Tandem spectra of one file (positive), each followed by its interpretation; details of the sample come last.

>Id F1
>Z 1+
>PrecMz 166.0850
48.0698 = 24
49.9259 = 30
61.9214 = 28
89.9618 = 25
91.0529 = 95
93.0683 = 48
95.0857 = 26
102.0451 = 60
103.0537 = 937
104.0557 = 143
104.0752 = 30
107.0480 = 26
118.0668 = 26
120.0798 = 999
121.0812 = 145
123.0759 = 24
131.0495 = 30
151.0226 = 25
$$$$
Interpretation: [M+H]+ of C9H11NO2: Phenylalanine, NC(Cc1ccccc1)C(=O)O. Likely class: Carboxylic acids and derivatives. tR 0.6 min.
Chance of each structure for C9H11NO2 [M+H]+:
- Phenylalanine, NC(Cc1ccccc1)C(=O)O 0.91
- none of these 0.09
Fragment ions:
- 120.0798 = C8H10N+ phenylalanine immonium
- 103.0537 = C8H7+ loss of CH5NO2
- 93.0683 = C7H9+ (piece *Cc1ccccc1)
- 91.0529 = C7H7+ benzyl/tropylium

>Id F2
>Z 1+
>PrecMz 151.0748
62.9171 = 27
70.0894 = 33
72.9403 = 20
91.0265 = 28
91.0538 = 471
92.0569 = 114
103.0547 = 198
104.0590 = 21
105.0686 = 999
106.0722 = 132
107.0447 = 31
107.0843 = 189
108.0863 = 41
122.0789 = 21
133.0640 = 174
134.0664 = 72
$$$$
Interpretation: C9H11O2+; most likely C9H10O2 as [M+H]+. No structure assigned. Likely class: Benzene and substituted derivatives. tR 3.5 min.
Chance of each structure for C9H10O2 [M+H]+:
- 3,5-dimethylbenzoic acid, Cc1cc(C)cc(C(=O)O)c1 0.12
- 3,4-Dimethylbenzoic acid, Cc1ccc(C(=O)O)cc1C 0.05
- 2,4-dimethylbenzoic acid, Cc1ccc(C(=O)O)c(C)c1 0.04
- none of these 0.79
Fragment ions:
- 133.0640 = C9H9O+ loss of H2O
- 107.0843 = C8H11+ loss of CO2
- 105.0686 = C8H9+ loss of CH2O2
- 103.0547 = C8H7+ loss of CH4O2
- 91.0538 = C7H7+ loss of C2H4O2

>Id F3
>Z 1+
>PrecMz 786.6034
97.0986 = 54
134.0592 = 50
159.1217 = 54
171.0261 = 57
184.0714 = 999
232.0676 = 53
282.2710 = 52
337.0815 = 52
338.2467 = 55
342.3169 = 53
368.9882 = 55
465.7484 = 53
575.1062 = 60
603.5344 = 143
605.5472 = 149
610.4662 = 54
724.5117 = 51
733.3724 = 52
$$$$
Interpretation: PC 36:2, C44H84NO8P, [M+H]+; phosphatidylcholine by its class-specific fragments. tR 4.4 min.
Fragment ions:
- 605.5472 = C39H73O4+
- 603.5344 = C39H71O4+
- 342.3169 = C24H40N+
- 184.0714 = C5H15NO4P+
- 134.0592 = C8H8NO+

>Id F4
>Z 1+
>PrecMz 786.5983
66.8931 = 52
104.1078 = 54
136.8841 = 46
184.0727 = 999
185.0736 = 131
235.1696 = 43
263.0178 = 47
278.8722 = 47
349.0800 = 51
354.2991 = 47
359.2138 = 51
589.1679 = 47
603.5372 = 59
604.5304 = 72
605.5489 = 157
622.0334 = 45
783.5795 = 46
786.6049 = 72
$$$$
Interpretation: The ion is C44H85NO8P+. Likely class: Glycerophospholipids. tR 4.6 min.
Fragment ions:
- 786.6049 = C44H85NO8P+ (precursor)
- 605.5489 = C39H73O4+
- 604.5304 = C38H70NO4+
- 354.2991 = C21H40NO3+
- 235.1696 = C15H23O2+
- 184.0727 = C5H15NO4P+
- 104.1078 = C5H14NO+

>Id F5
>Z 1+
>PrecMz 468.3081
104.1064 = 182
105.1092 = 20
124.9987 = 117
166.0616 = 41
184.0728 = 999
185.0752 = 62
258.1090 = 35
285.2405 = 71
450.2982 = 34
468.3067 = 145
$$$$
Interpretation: lysophosphatidylcholine; LPC 14:0; C22H46NO7P; [M+H]+. tR 5.0 min.
Fragment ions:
- 468.3067 = C22H47NO7P+ (precursor)
- 285.2405 = C17H33O3+
- 184.0728 = C5H15NO4P+
- 166.0616 = C5H13NO3P+
- 124.9987 = C2H6O4P+
- 104.1064 = C5H14NO+

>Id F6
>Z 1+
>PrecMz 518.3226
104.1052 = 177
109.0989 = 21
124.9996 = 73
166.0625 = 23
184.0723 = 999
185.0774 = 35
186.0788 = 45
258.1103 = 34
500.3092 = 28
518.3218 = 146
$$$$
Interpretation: [M+H]+ of LPC 18:3, C26H48NO7P (rule-based lipid annotation). tR 5.2 min.
Fragment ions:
- 518.3218 = C26H49NO7P+ (precursor)
- 184.0723 = C5H15NO4P+
- 124.9996 = C2H6O4P+

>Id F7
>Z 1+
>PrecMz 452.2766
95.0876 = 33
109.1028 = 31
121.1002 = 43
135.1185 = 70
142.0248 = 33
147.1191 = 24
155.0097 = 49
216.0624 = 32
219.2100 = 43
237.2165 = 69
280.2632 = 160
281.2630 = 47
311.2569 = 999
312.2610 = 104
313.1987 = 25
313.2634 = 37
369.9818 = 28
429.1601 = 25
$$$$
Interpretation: LPE 16:1, C21H42NO7P, [M+H]+; lysophosphatidylethanolamine by its class-specific fragments. tR 5.2 min.
Fragment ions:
- 311.2569 = C19H35O3+
- 280.2632 = C18H34NO+
- 219.2100 = C16H27+
- 155.0097 = C3H8O5P+
- 121.1002 = C9H13+

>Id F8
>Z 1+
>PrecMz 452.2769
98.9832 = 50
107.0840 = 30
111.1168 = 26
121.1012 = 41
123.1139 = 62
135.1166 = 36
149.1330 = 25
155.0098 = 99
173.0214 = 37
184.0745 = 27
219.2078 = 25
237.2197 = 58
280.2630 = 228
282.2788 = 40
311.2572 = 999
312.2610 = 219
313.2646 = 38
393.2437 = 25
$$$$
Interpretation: Lipid: LPE 16:1 (C21H42NO7P, [M+H]+). tR 5.3 min.
Fragment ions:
- 311.2572 = C19H35O3+
- 282.2788 = C18H36NO+
- 280.2630 = C18H34NO+
- 237.2197 = C16H29O+
- 155.0098 = C3H8O5P+
- 121.1012 = C9H13+
- 98.9832 = H4O4P+

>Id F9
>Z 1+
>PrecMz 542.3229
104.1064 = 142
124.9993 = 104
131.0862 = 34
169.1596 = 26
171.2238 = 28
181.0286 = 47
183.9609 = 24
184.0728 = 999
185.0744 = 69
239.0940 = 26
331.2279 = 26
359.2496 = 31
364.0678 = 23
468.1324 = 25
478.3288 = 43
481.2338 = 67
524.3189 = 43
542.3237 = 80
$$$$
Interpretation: Lipid: LPC 20:5 (C28H48NO7P, [M+H]+). tR 5.3 min.
Fragment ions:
- 542.3237 = C28H49NO7P+ (precursor)
- 184.0728 = C5H15NO4P+
- 124.9993 = C2H6O4P+
- 104.1064 = C5H14NO+

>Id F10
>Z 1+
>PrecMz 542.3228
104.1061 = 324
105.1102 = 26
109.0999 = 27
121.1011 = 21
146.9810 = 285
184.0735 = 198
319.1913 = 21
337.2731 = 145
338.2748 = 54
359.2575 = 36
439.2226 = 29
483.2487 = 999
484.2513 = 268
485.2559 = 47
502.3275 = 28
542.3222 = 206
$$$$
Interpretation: C26H50NNaO7P+; most likely C26H50NO7P as [M+Na]+. No structure assigned. Likely class: Glycerophospholipids. tR 5.7 min.
Fragment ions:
- 542.3222 = C26H50NNaO7P+ (precursor)
- 483.2487 = C23H41NaO7P+ loss of C3H9N
- 146.9810 = C2H5NaO4P+
- 104.1061 = C5H14NO+

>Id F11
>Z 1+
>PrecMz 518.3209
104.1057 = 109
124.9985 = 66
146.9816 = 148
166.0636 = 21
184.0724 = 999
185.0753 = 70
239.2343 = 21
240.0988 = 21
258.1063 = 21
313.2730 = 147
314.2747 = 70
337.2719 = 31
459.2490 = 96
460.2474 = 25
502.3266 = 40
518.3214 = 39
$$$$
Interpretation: The ion is C24H50NNaO7P+. Likely class: Glycerophospholipids. tR 5.8 min.
Fragment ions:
- 518.3214 = C24H50NNaO7P+ (precursor)
- 459.2490 = C21H41NaO7P+ loss of C3H9N
- 313.2730 = C19H37O3+
- 146.9816 = C2H5NaO4P+
- 104.1057 = C5H14NO+

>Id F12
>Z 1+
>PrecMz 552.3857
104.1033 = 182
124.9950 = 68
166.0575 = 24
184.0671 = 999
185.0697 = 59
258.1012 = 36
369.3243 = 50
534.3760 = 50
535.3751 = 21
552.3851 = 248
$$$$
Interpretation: C30H49F3N5O+ fits the precursor and fragments; [M+H]+ of C30H48F3N5O. Structure not assigned. tR 7.7 min.
Fragment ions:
- 552.3851 = C30H49F3N5O+ (precursor)
- 534.3760 = C30H47F3N5+ loss of H2O
- 124.9950 = C2F3N2O+

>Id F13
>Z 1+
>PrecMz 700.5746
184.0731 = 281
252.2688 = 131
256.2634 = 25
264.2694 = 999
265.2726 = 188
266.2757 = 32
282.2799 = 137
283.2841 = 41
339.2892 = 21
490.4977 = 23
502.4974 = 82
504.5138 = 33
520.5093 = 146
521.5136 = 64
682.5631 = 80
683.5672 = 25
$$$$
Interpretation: Head-group and chain ions give hexosylceramide: HexCer 18:1;O2/16:0, C40H77NO8, [M+H]+. Double-bond positions are not determined. tR 11.5 min.
Fragment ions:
- 682.5631 = C40H76NO7+ loss of H2O
- 520.5093 = C34H66NO2+
- 502.4974 = C34H64NO+
- 282.2799 = C18H36NO+
- 264.2694 = C18H34N+
- 252.2688 = C17H34N+

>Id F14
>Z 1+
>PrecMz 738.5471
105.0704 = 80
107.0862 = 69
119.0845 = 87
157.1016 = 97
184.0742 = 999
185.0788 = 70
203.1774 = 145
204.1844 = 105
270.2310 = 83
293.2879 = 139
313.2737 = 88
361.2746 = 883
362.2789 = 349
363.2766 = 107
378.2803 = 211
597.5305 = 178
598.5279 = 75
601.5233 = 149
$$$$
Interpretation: The ion is C42H77NO7P+. Likely class: Glycerophospholipids. tR 12.7 min.
Fragment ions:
- 598.5279 = C36H73NO3P+
- 378.2803 = C26H36NO+
- 361.2746 = C23H37O3+
- 313.2737 = C19H37O3+
- 203.1774 = C15H23+
- 157.1016 = C12H13+
- 119.0845 = C9H11+
- 107.0862 = C8H11+
- 105.0704 = C8H9+

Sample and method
Species: Homo sapiens
MS platform: maXis
Sample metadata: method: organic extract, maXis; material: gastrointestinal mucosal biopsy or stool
Title: Human dataset
Keywords: Human, Gastrointestinal tract
Repository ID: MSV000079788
